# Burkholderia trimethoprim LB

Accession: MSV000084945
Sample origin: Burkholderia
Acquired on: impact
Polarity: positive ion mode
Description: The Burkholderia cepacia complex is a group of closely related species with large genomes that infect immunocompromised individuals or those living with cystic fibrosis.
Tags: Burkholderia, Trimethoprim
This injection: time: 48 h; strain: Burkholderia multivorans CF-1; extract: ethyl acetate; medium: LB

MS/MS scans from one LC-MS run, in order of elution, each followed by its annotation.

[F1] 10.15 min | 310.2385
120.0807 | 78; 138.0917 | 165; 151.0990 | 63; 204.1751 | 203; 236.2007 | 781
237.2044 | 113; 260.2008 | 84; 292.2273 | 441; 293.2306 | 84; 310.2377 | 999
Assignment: Fragments: 292.2273 C18H30NO2+, 236.2007 C15H26NO+, 204.1751 C14H22N+. The ion is C18H32NO3+.

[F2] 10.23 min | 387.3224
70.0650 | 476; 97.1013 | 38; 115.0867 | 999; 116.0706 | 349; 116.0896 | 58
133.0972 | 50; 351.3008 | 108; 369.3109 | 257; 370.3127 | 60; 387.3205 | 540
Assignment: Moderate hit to 3-hydroxyhexadecanoyl ornithine, CCCCCCCCCCCCCC(O)CC(=O)NC(CCCN)C(=O)O; C21H42N2O4 as [M+H]+. The formula is firmer than the structure. The spectrum does not separate it from (3-hydroxypentadecanoyl)lysine.

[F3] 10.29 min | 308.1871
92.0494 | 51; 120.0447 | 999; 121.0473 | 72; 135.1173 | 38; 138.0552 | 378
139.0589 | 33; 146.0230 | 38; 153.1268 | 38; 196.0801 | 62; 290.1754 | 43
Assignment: Main product ions: 290.1754 C17H24NO3+, 138.0552 C7H8NO2+, 120.0447 C7H6NO+, 92.0494 C6H6N+. Likely formula C17H25NO4 ([M+H]+, ion C17H26NO4+).
Structure candidates for C17H25NO4 [M+H]+, most likely first: O=C(CCCCCCCCCO)Nc1ccccc1C(=O)O (in silico) (0.15) | other (0.85)

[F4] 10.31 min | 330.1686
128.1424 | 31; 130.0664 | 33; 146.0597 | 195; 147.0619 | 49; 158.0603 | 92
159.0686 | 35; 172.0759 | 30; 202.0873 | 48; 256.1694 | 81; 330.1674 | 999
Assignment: Likely formula C17H25NO4 ([M+Na]+, ion C17H25NNaO4+). This ion alone may not settle the call.

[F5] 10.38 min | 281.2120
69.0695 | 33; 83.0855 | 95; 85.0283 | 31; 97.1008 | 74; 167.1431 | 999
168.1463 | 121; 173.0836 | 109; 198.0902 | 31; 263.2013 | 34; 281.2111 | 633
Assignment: Fragments: 167.1431 C11H19O+, 97.1008 C7H13+, 83.0855 C6H11+. Tentative composition C17H29O3+.

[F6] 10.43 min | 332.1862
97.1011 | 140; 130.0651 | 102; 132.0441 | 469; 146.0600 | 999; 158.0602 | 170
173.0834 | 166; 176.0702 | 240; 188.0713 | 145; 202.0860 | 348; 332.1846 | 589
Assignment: The ion is C19H26NO4+.

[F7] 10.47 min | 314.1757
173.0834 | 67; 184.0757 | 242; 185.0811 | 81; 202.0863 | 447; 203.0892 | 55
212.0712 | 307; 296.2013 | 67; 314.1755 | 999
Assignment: Level 4: C19H24NO3+.

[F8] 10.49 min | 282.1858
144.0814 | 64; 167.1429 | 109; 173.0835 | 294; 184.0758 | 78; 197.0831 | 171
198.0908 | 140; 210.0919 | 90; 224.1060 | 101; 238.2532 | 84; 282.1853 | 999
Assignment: Likely formula C19H23NO ([M+H]+, ion C19H24NO+). Class: Quinolines and derivatives.
Structure candidates, most likely first: CCCCC=CC=CCc1[nH]c2ccccc2c(=O)c1C as [M+H]+ (in silico) (0.16) | 1-hydroxy-3-methyl-2-[(E)-non-2-enyl]quinolin-4-one, CCCCCCC=CCc1c(C)c(=O)c2ccccc2n1O as [M+H-H2O]+ (0.04) | other (0.80)

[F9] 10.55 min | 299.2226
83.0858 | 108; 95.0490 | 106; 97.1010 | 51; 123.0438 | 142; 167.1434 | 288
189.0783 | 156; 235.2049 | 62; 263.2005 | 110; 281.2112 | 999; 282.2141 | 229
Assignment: Likely formula C17H30O4 ([M+H]+, ion C17H31O4+).

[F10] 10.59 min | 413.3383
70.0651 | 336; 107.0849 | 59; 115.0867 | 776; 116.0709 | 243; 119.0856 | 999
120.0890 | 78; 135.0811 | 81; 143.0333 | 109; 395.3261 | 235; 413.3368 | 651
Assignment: Likely formula C23H44N2O4 ([M+H]+, ion C23H45N2O4+).

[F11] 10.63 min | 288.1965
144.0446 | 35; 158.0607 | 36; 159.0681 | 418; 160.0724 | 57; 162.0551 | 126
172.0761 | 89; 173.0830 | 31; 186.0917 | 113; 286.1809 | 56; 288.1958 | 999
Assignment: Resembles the [M+H]+ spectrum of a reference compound (CCCCCCCCCc1c(C)c(O)c2ccccc2[n+]1[O-], m/z 302.2115); the precursor differs by -CH2. Likely C18H25NO2, observed as [M+H]+. Probably one CH2 fewer (demethylated form or lower homolog); the site is not known. The scaffold is a hypothesis.

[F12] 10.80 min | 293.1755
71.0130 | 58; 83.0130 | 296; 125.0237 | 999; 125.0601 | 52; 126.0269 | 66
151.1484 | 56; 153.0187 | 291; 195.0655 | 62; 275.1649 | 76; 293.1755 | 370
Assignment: The ion is C17H25O4+.

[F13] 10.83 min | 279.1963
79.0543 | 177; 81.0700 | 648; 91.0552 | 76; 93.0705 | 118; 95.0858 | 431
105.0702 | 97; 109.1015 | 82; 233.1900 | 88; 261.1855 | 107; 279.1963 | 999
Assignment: Peaks explained: 261.1855 C17H25O2+, 105.0702 C8H9+, 95.0858 C7H11+, 93.0705 C7H9+, 81.0700 C6H9+, 79.0543 C6H7+. The ion is C17H27O3+.

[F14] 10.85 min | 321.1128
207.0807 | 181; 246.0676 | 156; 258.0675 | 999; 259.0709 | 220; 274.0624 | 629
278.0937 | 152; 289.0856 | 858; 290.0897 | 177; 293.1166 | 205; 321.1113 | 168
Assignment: Level 3: related to the [M+H]+ ion of Terphenyllin, COc1cc(-c2ccc(O)cc2)c(OC)c(O)c1-c1ccc(O)cc1, with -H2O (-18.0106 Da). Ion formula C20H17O4+. The formula is firmer than the structure.

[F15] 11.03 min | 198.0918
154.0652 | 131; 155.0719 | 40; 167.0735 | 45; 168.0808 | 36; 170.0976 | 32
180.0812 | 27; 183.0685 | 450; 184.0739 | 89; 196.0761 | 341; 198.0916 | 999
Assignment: The ion is C13H12NO+.

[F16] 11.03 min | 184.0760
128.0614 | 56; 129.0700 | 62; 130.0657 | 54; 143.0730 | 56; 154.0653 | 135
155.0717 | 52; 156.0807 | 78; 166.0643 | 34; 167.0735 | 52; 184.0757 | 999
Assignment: Peaks explained: 156.0807 C11H10N+, 154.0653 C11H8N+, 129.0700 C10H9+. The ion is C12H10NO+.

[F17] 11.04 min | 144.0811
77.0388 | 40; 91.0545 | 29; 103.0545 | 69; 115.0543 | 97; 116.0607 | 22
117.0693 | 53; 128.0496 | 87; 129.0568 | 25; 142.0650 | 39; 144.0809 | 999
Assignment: Main product ions: 128.0496 C9H6N+, 115.0543 C9H7+. The ion is C10H10N+. Class: Quinolines and derivatives.

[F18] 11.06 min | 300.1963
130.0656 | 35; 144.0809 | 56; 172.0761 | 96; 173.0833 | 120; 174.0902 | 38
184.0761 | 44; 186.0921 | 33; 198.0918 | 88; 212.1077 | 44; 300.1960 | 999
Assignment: C19H25NO2, [M+H]+, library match (level 2). SMILES C(=CCCCCCC)Cc1c(C)c(O)c2ccccc2[n+]1[O-]

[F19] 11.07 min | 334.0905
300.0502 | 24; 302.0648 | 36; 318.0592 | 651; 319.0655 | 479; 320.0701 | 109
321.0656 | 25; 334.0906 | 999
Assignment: Likely formula C20H15NO2S ([M+H]+, ion C20H16NO2S+).

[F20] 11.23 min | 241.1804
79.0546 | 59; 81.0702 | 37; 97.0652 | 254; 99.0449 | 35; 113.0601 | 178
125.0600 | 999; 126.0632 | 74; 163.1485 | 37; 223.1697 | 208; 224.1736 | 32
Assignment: Main product ions: 223.1697 C14H23O2+, 125.0600 C7H9O2+, 113.0601 C6H9O2+, 97.0652 C6H9O+. The ion is C14H25O3+.

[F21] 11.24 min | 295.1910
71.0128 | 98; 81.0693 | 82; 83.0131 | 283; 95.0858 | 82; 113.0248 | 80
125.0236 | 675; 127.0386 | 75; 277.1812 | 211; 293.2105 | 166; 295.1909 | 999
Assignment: Likely formula C17H26O4 ([M+H]+, ion C17H27O4+).

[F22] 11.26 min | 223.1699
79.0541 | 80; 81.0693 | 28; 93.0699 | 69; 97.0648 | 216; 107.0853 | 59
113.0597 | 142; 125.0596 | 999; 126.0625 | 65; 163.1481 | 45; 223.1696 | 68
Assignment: The ion is C14H23O2+.

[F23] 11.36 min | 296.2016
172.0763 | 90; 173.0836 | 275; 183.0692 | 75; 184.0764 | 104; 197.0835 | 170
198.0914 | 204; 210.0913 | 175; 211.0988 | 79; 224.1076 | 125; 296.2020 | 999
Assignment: Precursor ion composition C20H26NO+; no structure assigned.

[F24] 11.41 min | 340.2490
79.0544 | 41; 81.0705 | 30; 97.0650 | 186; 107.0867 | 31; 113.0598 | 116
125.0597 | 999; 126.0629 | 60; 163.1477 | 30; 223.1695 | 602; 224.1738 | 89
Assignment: The ion is C19H34NO4+.

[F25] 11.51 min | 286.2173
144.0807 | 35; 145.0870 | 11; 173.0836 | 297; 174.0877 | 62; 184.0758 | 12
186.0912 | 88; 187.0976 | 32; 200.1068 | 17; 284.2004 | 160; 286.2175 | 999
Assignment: The ion is C19H28NO+.

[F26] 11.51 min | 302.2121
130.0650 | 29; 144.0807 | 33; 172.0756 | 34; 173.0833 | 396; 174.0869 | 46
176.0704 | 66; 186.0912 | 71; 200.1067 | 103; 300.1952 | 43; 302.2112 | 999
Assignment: [M+H]+ of C19H27NO2; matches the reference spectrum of CCCCCCCCCc1c(C)c(O)c2ccccc2[n+]1[O-].

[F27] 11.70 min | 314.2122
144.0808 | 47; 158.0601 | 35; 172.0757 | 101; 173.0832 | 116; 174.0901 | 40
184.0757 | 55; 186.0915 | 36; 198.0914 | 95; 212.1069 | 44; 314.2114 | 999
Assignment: Fragment formulas: 198.0914 C13H12NO+, 184.0757 C12H10NO+, 172.0757 C11H10NO+, 144.0808 C10H10N+. C20H28NO2+ fits the precursor and fragments; [M+H]+ of C20H27NO2. Structure not assigned.

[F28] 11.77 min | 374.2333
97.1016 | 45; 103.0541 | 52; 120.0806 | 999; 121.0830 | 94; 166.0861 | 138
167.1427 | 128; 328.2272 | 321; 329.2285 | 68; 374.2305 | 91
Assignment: Likely formula C22H31NO4 ([M+H]+, ion C22H32NO4+).

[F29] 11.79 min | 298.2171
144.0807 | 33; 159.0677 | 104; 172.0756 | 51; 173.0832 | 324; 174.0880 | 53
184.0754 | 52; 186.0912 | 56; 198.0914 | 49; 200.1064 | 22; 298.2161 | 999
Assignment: Likely formula C20H27NO ([M+H]+, ion C20H28NO+).
Structure candidates for C20H27NO [M+H]+, most likely first: 2-dec-2-enyl-3-methyl-1H-quinolin-4-one, CCCCCCCC=CCc1[nH]c2ccccc2c(=O)c1C (in silico) (0.08) | 3-ethyl-2-non-2-enyl-1H-quinolin-4-one, CCCCCCC=CCc1[nH]c2ccccc2c(=O)c1CC (0.07) | 1,3-dimethyl-2-[(E)-non-2-enyl]quinolin-4-one, CCCCCCC=CCc1c(C)c(=O)c2ccccc2n1C (0.04) | other (0.81)

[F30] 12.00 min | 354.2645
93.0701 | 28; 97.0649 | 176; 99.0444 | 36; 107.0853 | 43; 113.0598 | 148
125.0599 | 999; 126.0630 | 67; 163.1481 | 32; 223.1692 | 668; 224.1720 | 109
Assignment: The ion is C20H36NO4+.
